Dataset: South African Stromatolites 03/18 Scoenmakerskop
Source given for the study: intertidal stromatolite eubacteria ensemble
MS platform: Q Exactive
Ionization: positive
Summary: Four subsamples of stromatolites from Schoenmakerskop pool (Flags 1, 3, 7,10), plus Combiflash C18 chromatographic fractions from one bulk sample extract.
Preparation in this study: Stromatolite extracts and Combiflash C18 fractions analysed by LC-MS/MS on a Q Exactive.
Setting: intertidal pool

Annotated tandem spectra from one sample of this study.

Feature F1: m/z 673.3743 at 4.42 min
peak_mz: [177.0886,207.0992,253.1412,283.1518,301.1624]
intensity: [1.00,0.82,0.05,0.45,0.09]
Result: Unknown.

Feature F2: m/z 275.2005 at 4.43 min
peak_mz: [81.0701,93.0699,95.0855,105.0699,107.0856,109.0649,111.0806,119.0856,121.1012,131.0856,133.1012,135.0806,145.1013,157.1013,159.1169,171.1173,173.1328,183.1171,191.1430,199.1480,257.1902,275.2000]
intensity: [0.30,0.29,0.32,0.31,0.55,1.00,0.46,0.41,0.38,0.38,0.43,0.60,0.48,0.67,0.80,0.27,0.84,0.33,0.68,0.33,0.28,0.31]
ann: ["C6H9+","C7H9+","C7H11+","C8H9+","C8H11+","C7H9O+","C7H11O+","C9H11+","C9H13+","C10H11+","C10H13+","C9H11O+","C11H13+","C12H13+","C12H15+","C13H15+","C13H17+",null,"C13H19O+ (C5H8O lost)","C15H19+ (C3H8O2 lost)","C18H25O+ (H2O lost)","precursor"]
Result: Ion formula C18H27O2+; adduct and structure open.

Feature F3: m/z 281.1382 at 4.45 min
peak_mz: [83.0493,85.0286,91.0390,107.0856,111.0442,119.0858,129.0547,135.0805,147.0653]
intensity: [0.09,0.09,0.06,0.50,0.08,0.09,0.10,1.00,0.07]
ann: ["C5H7O+","C4H5O2+","C3H7O3+","C8H11+","C6H7O2+","C9H11+","C6H9O3+","C9H11O+","C6H11O4+"]
Result: Ion formula C15H21O5+; adduct and structure open.
Candidates for C15H22O6 [M+H-H2O]+, with the chance of each: Cc1ccc(C2OC(CO)C(O)C(C(O)CO)O2)cc1C 9%; Cc1ccc(C2OCC(O)C(C(O)C(O)CO)O2)c(C)c1 5%; not listed 86%
